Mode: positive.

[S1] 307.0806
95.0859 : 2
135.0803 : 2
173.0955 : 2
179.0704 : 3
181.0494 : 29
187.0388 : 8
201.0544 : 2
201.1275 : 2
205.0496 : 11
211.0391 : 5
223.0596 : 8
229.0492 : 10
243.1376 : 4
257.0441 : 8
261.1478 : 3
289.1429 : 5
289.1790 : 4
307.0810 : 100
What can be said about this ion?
Ion formula C15H15O7+; adduct and structure open. RT = 6.3 min.
Peak formulas, by exact mass: 307.0810 = C15H15O7+ (precursor); 257.0441 = C14H9O5+; 229.0492 = C13H9O4+; 223.0596 = C11H11O5+; 211.0391 = C13H7O3+; 205.0496 = C11H9O4+; 201.0544 = C12H9O3+; 187.0388 = C11H7O3+; 181.0494 = C9H9O4+; 179.0704 = C10H11O3+; 173.0955 = C12H13O+; 135.0803 = C9H11O+; 95.0859 = C7H11+

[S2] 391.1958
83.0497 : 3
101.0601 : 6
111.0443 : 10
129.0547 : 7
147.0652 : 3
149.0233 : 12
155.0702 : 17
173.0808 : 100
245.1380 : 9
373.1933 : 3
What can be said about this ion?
C18H31O9+; most likely C18H30O9 as [M+H]+. No structure assigned. RT = 6.4 min.
Peak formulas, by exact mass: 245.1380 = C12H21O5+; 173.0808 = C8H13O4+; 155.0702 = C8H11O3+; 149.0233 = C8H5O3+; 129.0547 = C6H9O3+; 111.0443 = C6H7O2+; 101.0601 = C5H9O2+

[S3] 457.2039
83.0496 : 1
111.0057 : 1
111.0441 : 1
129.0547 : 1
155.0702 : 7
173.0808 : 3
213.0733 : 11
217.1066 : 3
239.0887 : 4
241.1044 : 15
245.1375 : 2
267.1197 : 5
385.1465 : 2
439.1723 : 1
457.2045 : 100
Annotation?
C20H34NaO10+; most likely C20H34O10 as [M+Na]+. No structure assigned. Class: Carboxylic acids and derivatives. This ion alone may not settle the call. RT = 6.4 min.
Peak formulas, by exact mass: 457.2045 = C20H34NaO10+ (precursor); 385.1465 = C16H26NaO9+; 267.1197 = C12H20NaO5+; 241.1044 = C10H18NaO5+; 239.0887 = C10H16NaO5+; 217.1066 = C10H17O5+; 213.0733 = C8H14NaO5+; 173.0808 = C8H13O4+; 155.0702 = C8H11O3+; 111.0441 = C6H7O2+; 83.0496 = C5H7O+

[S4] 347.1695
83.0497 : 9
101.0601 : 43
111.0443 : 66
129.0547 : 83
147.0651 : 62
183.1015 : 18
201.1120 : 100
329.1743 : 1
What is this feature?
Ion formula C16H27O8+; adduct and structure open. RT = 6.4 min.
Peak formulas, by exact mass: 201.1120 = C10H17O4+; 183.1015 = C10H15O3+; 147.0651 = C6H11O4+; 129.0547 = C6H9O3+; 111.0443 = C6H7O2+; 101.0601 = C5H9O2+; 83.0497 = C5H7O+

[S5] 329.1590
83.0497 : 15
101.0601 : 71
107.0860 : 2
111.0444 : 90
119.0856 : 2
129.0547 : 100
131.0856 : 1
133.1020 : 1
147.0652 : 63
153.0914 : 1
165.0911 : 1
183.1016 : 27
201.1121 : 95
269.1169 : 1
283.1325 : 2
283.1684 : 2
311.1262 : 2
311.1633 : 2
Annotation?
Ion formula C16H25O7+; adduct and structure open. RT = 6.4 min.
Ranked candidates for C16H26O8 [M+H-H2O]+: 27% 6-[4-(5-carboxypentanoyloxy)butoxy]-6-oxohexanoic acid, O=C(O)CCCCC(=O)OCCCCOC(=O)CCCCC(=O)O; 12% 6-[3-(5-carboxypentanoyloxy)butoxy]-6-oxohexanoic acid, CC(CCOC(=O)CCCCC(=O)O)OC(=O)CCCCC(=O)O; 12% CC(COC(=O)CCCCC(=O)O)COC(=O)CCCCC(=O)O; 49% not listed
Peak formulas, by exact mass: 201.1121 = C10H17O4+; 183.1016 = C10H15O3+; 147.0652 = C6H11O4+; 129.0547 = C6H9O3+; 111.0444 = C6H7O2+; 101.0601 = C5H9O2+; 83.0497 = C5H7O+

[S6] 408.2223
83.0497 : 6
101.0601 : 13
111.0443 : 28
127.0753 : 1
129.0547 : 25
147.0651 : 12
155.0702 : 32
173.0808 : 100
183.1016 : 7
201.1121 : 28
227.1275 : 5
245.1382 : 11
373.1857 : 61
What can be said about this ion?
C18H34NO9+; most likely C18H30O9 as [M+NH4]+. No structure assigned. RT = 6.5 min.
Ranked candidates for C18H30O9 [M+NH4]+: 13% O=C(O)CCCCC(=O)OCCCCOC(=O)CCCCC(=O)OCCO (in silico); 87% not listed
Peak formulas, by exact mass: 373.1857 = C18H29O8+; 245.1382 = C12H21O5+; 227.1275 = C12H19O4+; 201.1121 = C10H17O4+; 183.1016 = C10H15O3+; 173.0808 = C8H13O4+; 155.0702 = C8H11O3+; 147.0651 = C6H11O4+; 129.0547 = C6H9O3+; 111.0443 = C6H7O2+; 101.0601 = C5H9O2+; 83.0497 = C5H7O+

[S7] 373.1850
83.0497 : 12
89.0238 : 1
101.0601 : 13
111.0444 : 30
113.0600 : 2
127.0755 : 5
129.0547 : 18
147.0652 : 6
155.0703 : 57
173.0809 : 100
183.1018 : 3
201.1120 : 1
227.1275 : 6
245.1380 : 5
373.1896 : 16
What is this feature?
Ion formula C18H29O8+; adduct and structure open. RT = 6.5 min.
Peak formulas, by exact mass: 373.1896 = C18H29O8+ (precursor); 245.1380 = C12H21O5+; 227.1275 = C12H19O4+; 173.0809 = C8H13O4+; 155.0703 = C8H11O3+; 147.0652 = C6H11O4+; 129.0547 = C6H9O3+; 127.0755 = C7H11O2+; 111.0444 = C6H7O2+; 101.0601 = C5H9O2+; 83.0497 = C5H7O+

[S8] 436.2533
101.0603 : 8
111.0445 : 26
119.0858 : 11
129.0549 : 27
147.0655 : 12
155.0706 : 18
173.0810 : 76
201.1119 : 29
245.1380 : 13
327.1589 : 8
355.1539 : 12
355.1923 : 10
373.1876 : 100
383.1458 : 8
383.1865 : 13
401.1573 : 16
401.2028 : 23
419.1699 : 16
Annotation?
C20H38NO9+; most likely C20H34O9 as [M+NH4]+. No structure assigned. RT = 6.5 min.
Peak formulas, by exact mass: 373.1876 = C18H29O8+; 245.1380 = C12H21O5+; 201.1119 = C10H17O4+; 173.0810 = C8H13O4+; 155.0706 = C8H11O3+; 147.0655 = C6H11O4+; 129.0549 = C6H9O3+; 119.0858 = C9H11+; 111.0445 = C6H7O2+; 101.0603 = C5H9O2+

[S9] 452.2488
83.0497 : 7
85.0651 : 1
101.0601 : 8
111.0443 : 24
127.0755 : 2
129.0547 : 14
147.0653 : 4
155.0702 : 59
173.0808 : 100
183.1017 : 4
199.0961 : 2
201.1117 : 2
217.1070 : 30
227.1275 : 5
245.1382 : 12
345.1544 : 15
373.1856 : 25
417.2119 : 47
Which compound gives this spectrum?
C20H38NO10+; most likely C20H34O10 as [M+NH4]+. No structure assigned. RT = 6.6 min.
Peak formulas, by exact mass: 417.2119 = C20H33O9+; 373.1856 = C18H29O8+; 245.1382 = C12H21O5+; 227.1275 = C12H19O4+; 217.1070 = C10H17O5+; 183.1017 = C10H15O3+; 173.0808 = C8H13O4+; 155.0702 = C8H11O3+; 129.0547 = C6H9O3+; 111.0443 = C6H7O2+; 101.0601 = C5H9O2+; 83.0497 = C5H7O+

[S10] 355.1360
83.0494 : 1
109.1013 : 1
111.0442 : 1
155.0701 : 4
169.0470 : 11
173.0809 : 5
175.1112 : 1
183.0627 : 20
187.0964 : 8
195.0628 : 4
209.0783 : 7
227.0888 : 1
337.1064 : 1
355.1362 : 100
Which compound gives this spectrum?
C15H24NaO8+; most likely C15H24O8 as [M+Na]+. No structure assigned. RT = 6.7 min.
Peak formulas, by exact mass: 355.1362 = C15H24NaO8+ (precursor); 227.0888 = C9H16NaO5+; 209.0783 = C9H14NaO4+; 195.0628 = C8H12NaO4+; 187.0964 = C9H15O4+; 183.0627 = C7H12NaO4+; 173.0809 = C8H13O4+; 169.0470 = C6H10NaO4+; 155.0701 = C8H11O3+; 111.0442 = C6H7O2+

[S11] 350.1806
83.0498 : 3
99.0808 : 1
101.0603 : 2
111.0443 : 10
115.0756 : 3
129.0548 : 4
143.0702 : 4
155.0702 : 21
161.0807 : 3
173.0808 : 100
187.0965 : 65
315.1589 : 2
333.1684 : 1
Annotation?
C15H28NO8+; most likely C15H24O8 as [M+NH4]+. No structure assigned. Class: Carboxylic acids and derivatives. RT = 6.7 min.
Peak formulas, by exact mass: 187.0965 = C9H15O4+; 173.0808 = C8H13O4+; 155.0702 = C8H11O3+; 129.0548 = C6H9O3+; 111.0443 = C6H7O2+

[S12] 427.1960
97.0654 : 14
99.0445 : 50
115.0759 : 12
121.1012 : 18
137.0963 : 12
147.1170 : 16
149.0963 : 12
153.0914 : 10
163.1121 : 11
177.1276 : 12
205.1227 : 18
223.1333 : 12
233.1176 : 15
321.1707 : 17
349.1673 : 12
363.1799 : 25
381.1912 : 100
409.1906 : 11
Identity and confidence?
Ion formula probably C21H31O9+. RT = 6.9 min.
Peak formulas, by exact mass: 381.1912 = C20H29O7+; 363.1799 = C20H27O6+; 321.1707 = C18H25O5+; 233.1176 = C14H17O3+; 223.1333 = C13H19O3+; 205.1227 = C13H17O2+; 177.1276 = C12H17O+; 163.1121 = C11H15O+; 153.0914 = C9H13O2+; 149.0963 = C10H13O+; 147.1170 = C11H15+; 137.0963 = C9H13O+; 121.1012 = C9H13+; 115.0759 = C6H11O2+; 99.0445 = C5H7O2+; 97.0654 = C6H9O+

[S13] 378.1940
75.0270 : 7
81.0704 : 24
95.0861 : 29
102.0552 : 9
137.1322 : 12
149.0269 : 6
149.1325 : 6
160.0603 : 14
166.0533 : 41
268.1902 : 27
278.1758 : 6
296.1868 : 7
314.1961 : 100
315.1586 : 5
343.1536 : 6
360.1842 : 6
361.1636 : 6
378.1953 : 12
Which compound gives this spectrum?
C17H32NO6S+; most likely C17H31NO6S as [M+H]+. No structure assigned. RT = 6.9 min.
Peak formulas, by exact mass: 378.1953 = C17H32NO6S+ (precursor); 360.1842 = C17H30NO5S+; 314.1961 = C16H28NO5+; 296.1868 = C16H26NO4+; 278.1758 = C16H24NO3+; 268.1902 = C15H26NO3+; 166.0533 = C5H12NO3S+; 160.0603 = C6H10NO4+; 149.1325 = C11H17+; 149.0269 = C5H9O3S+; 137.1322 = C10H17+; 102.0552 = C4H8NO2+; 95.0861 = C7H11+; 81.0704 = C6H9+; 75.0270 = C3H7S+

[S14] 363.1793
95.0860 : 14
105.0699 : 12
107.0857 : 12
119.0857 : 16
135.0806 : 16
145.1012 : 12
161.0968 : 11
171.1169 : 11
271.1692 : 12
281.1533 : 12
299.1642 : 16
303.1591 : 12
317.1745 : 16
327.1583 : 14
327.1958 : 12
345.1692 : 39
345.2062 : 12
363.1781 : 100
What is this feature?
Unknown. RT = 7.0 min

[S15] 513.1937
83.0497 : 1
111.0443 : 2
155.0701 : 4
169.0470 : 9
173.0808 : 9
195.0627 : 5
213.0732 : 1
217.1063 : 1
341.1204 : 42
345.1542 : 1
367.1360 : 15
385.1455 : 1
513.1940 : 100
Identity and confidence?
C22H34NaO12+; most likely C22H34O12 as [M+Na]+. No structure assigned. RT = 7.1 min.
Ranked candidates for C22H34O12 [M+Na]+: 17% O=C(O)CCCCC(=O)OCCOC(=O)CCCCC(=O)OCCOC(=O)CCCCC(=O)O (in silico); 83% not listed
Peak formulas, by exact mass: 513.1940 = C22H34NaO12+ (precursor); 367.1360 = C16H24NaO8+; 341.1204 = C14H22NaO8+; 195.0627 = C8H12NaO4+; 173.0808 = C8H13O4+; 169.0470 = C6H10NaO4+; 155.0701 = C8H11O3+

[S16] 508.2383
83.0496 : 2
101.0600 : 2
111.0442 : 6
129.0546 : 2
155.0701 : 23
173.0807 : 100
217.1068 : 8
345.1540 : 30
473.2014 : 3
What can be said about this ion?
C22H38NO12+; most likely C22H34O12 as [M+NH4]+. No structure assigned. RT = 7.1 min.
Ranked candidates for C22H34O12 [M+NH4]+: 19% O=C(O)CCCCC(=O)OCCOC(=O)CCCCC(=O)OCCOC(=O)CCCCC(=O)O (in silico); 3% bis[2-[2-(4-oxobutanoyloxy)ethoxy]ethyl] hexanedioate, O=CCCC(=O)OCCOCCOC(=O)CCCCC(=O)OCCOCCOC(=O)CCC=O; 78% not listed
Peak formulas, by exact mass: 345.1540 = C16H25O8+; 217.1068 = C10H17O5+; 173.0807 = C8H13O4+; 155.0701 = C8H11O3+; 111.0442 = C6H7O2+

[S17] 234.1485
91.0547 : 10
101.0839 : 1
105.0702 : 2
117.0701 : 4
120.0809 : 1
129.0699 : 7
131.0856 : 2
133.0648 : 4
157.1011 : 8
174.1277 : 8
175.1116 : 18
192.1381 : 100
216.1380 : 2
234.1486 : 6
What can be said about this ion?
Ion formula C14H20NO2+; adduct and structure open. RT = 7.1 min.
Peak formulas, by exact mass: 234.1486 = C14H20NO2+ (precursor); 192.1381 = C12H18NO+; 175.1116 = C12H15O+; 174.1277 = C12H16N+; 157.1011 = C12H13+; 133.0648 = C9H9O+; 129.0699 = C10H9+; 91.0547 = C7H7+

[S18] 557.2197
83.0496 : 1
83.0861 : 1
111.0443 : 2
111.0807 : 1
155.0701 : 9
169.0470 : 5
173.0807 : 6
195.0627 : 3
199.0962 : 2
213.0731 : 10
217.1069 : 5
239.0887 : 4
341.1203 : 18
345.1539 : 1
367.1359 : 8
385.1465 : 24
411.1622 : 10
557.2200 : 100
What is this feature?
C24H38NaO13+; most likely C24H38O13 as [M+Na]+. No structure assigned. Class: Carboxylic acids and derivatives. RT = 7.1 min.
Ranked candidates for C24H38O13 [M+Na]+: 17% O=C(O)CCCCC(=O)OCCOC(=O)CCCCC(=O)OCCOC(=O)CCCCC(=O)OCCO (in silico); 83% not listed
Peak formulas, by exact mass: 557.2200 = C24H38NaO13+ (precursor); 411.1622 = C18H28NaO9+; 385.1465 = C16H26NaO9+; 367.1359 = C16H24NaO8+; 341.1203 = C14H22NaO8+; 239.0887 = C10H16NaO5+; 217.1069 = C10H17O5+; 213.0731 = C8H14NaO5+; 199.0962 = C10H15O4+; 195.0627 = C8H12NaO4+; 173.0807 = C8H13O4+; 169.0470 = C6H10NaO4+; 155.0701 = C8H11O3+; 111.0443 = C6H7O2+; 83.0861 = C6H11+

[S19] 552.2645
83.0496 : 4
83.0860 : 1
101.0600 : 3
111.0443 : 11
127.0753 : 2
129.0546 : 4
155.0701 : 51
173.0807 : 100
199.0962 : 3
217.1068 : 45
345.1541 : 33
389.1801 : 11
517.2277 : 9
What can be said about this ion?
C24H42NO13+; most likely C24H38O13 as [M+NH4]+. No structure assigned. RT = 7.1 min.
Ranked candidates for C24H38O13 [M+NH4]+: 8% O=C(O)CCCCC(=O)OCCOC(=O)CCCCC(=O)OCCOC(=O)CCCCC(=O)OCCO (in silico); 3% O=C(O)CCCCC(=O)OCCOCCOC(=O)CCCCC(=O)OCCOC(=O)CCCCC(=O)O (in silico); 89% not listed
Peak formulas, by exact mass: 517.2277 = C24H37O12+; 389.1801 = C18H29O9+; 345.1541 = C16H25O8+; 217.1068 = C10H17O5+; 173.0807 = C8H13O4+; 155.0701 = C8H11O3+; 129.0546 = C6H9O3+; 111.0443 = C6H7O2+; 83.0496 = C5H7O+

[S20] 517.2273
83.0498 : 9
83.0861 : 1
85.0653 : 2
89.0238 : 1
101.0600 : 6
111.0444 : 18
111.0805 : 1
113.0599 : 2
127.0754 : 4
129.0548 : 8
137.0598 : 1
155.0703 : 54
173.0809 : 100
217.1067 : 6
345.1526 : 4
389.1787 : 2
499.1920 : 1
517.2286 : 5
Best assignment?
Ion formula probably C24H37O12+. Class: Carboxylic acids and derivatives. RT = 7.1 min.
Peak formulas, by exact mass: 517.2286 = C24H37O12+ (precursor); 217.1067 = C10H17O5+; 173.0809 = C8H13O4+; 155.0703 = C8H11O3+; 129.0548 = C6H9O3+; 127.0754 = C7H11O2+; 111.0444 = C6H7O2+; 101.0600 = C5H9O2+; 83.0498 = C5H7O+

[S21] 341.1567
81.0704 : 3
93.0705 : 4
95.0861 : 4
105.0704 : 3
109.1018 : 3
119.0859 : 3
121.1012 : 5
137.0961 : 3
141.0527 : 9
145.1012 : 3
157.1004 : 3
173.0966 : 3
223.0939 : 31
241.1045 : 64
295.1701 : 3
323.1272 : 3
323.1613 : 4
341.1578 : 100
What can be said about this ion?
C15H26NaO7+; most likely C15H26O7 as [M+Na]+. No structure assigned. RT = 7.2 min.
Peak formulas, by exact mass: 341.1578 = C15H26NaO7+ (precursor); 241.1045 = C10H18NaO5+; 223.0939 = C10H16NaO4+; 173.0966 = C12H13O+; 145.1012 = C11H13+; 141.0527 = C5H10NaO3+; 137.0961 = C9H13O+; 121.1012 = C9H13+; 119.0859 = C9H11+; 109.1018 = C8H13+; 105.0704 = C8H9+; 95.0861 = C7H11+; 93.0705 = C7H9+; 81.0704 = C6H9+

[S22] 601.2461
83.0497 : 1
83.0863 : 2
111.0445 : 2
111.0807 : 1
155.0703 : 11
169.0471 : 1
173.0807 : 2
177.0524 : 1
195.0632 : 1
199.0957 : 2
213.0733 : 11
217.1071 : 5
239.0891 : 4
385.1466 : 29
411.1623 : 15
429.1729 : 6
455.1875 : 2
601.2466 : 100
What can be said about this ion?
C26H42NaO14+; most likely C26H42O14 as [M+Na]+. No structure assigned. RT = 7.2 min.
Ranked candidates for C26H42O14 [M+Na]+: 9% O=C(O)CCCCC(=O)OCCOCCOC(=O)CCCCC(=O)OCCOCCOC(=O)CCCCC(=O)O (in silico); 3% O=C(CCCCC(=O)OCCOC(=O)CCCCC(=O)OCCOC(=O)CCCCC(=O)OCCO)OCCO (in silico); 88% not listed
Peak formulas, by exact mass: 601.2466 = C26H42NaO14+ (precursor); 429.1729 = C18H30NaO10+; 411.1623 = C18H28NaO9+; 385.1466 = C16H26NaO9+; 239.0891 = C10H16NaO5+; 217.1071 = C10H17O5+; 213.0733 = C8H14NaO5+; 173.0807 = C8H13O4+; 155.0703 = C8H11O3+; 111.0445 = C6H7O2+; 83.0863 = C6H11+

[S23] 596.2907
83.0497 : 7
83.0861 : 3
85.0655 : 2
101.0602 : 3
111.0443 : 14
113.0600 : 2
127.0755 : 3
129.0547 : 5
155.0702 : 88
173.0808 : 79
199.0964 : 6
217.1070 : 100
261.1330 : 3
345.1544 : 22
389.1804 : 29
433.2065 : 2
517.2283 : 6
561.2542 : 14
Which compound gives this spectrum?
C26H46NO14+; most likely C26H42O14 as [M+NH4]+. No structure assigned. RT = 7.2 min.
Ranked candidates for C26H42O14 [M+NH4]+: 19% O=C(O)CCCCC(=O)OCCOCCOC(=O)CCCCC(=O)OCCOCCOC(=O)CCCCC(=O)O (in silico); 81% not listed
Peak formulas, by exact mass: 561.2542 = C26H41O13+; 517.2283 = C24H37O12+; 389.1804 = C18H29O9+; 345.1544 = C16H25O8+; 217.1070 = C10H17O5+; 199.0964 = C10H15O4+; 173.0808 = C8H13O4+; 155.0702 = C8H11O3+; 129.0547 = C6H9O3+; 111.0443 = C6H7O2+; 83.0497 = C5H7O+

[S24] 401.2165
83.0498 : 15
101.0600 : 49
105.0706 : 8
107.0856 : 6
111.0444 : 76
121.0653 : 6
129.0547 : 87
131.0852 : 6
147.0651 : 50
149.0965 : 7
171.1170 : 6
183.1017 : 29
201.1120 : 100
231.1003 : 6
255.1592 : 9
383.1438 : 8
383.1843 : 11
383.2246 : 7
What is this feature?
Ion formula C20H33O8+; adduct and structure open. Class: Carboxylic acids and derivatives. RT = 7.2 min.
Peak formulas, by exact mass: 255.1592 = C14H23O4+; 201.1120 = C10H17O4+; 183.1017 = C10H15O3+; 171.1170 = C13H15+; 149.0965 = C10H13O+; 147.0651 = C6H11O4+; 131.0852 = C10H11+; 129.0547 = C6H9O3+; 121.0653 = C8H9O+; 111.0444 = C6H7O2+; 107.0856 = C8H11+; 105.0706 = C8H9+; 101.0600 = C5H9O2+; 83.0498 = C5H7O+

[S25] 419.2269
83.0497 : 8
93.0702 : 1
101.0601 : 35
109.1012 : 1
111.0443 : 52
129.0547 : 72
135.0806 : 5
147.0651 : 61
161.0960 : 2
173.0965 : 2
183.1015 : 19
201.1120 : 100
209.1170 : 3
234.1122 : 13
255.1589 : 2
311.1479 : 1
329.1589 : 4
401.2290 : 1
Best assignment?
C20H34O9, [M+H]+: (AA-BD)2 linear or an isomer (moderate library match). O=C(O)CCCCC(=O)OCCCCOC(=O)CCCCC(=O)OCCCCO. RT = 7.2 min.
Peak formulas, by exact mass: 329.1589 = C16H25O7+; 255.1589 = C14H23O4+; 201.1120 = C10H17O4+; 183.1015 = C10H15O3+; 147.0651 = C6H11O4+; 129.0547 = C6H9O3+; 111.0443 = C6H7O2+; 101.0601 = C5H9O2+; 83.0497 = C5H7O+

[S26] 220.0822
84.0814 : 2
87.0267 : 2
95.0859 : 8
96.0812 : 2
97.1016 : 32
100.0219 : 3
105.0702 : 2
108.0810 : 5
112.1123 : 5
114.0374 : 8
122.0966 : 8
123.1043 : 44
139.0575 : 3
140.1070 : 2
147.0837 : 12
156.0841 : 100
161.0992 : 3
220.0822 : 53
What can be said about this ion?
Tentative: 7-Methylsulfinylheptyl isothiocyanate (C9H17NOS2, [M+H]+), CS(=O)CCCCCCCN=C=S, or a close isomer. RT = 7.3 min.
Peak formulas, by exact mass: 220.0822 = C9H18NOS2+ (precursor); 156.0841 = C8H14NS+; 147.0837 = C7H15OS+; 122.0966 = C8H12N+; 114.0374 = C5H8NS+; 112.1123 = C7H14N+; 108.0810 = C7H10N+; 100.0219 = C4H6NS+; 97.1016 = C7H13+; 95.0859 = C7H11+

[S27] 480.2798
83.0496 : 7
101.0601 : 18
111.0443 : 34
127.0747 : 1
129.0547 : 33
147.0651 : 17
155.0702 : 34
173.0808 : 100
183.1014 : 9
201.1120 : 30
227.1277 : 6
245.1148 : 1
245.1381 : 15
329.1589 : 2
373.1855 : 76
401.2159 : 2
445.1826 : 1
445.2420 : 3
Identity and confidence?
C22H42NO10+; most likely C22H38O10 as [M+NH4]+. No structure assigned. RT = 7.3 min.
Peak formulas, by exact mass: 245.1381 = C12H21O5+; 227.1277 = C12H19O4+; 201.1120 = C10H17O4+; 183.1014 = C10H15O3+; 173.0808 = C8H13O4+; 155.0702 = C8H11O3+; 147.0651 = C6H11O4+; 129.0547 = C6H9O3+; 111.0443 = C6H7O2+; 101.0601 = C5H9O2+; 83.0496 = C5H7O+

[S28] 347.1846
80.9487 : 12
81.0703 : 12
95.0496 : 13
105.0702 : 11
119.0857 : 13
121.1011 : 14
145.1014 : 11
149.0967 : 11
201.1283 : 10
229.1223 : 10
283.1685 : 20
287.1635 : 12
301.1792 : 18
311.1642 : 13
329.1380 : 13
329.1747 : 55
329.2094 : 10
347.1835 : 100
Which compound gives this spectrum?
Not annotated. RT = 7.4 min

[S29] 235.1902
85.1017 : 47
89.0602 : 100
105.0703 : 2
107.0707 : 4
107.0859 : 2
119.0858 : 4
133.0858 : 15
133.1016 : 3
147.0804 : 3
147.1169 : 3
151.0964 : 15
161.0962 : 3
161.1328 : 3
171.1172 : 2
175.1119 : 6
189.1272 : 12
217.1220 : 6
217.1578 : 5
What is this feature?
C12H27O4+; most likely C12H26O4 as [M+H]+. No structure assigned. RT = 7.5 min.
Ranked candidates for C12H26O4 [M+H]+: 24% 2-[2-(2-hexoxyethoxy)ethoxy]ethanol, CCCCCCOCCOCCOCCO; 76% not listed
Peak formulas, by exact mass: 151.0964 = C6H15O4+; 133.0858 = C6H13O3+; 119.0858 = C9H11+; 107.0707 = C4H11O3+; 89.0602 = C4H9O2+; 85.1017 = C6H13+

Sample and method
Source given for the study: environmental samples
Mass spectrometer: Q Exactive
Preparation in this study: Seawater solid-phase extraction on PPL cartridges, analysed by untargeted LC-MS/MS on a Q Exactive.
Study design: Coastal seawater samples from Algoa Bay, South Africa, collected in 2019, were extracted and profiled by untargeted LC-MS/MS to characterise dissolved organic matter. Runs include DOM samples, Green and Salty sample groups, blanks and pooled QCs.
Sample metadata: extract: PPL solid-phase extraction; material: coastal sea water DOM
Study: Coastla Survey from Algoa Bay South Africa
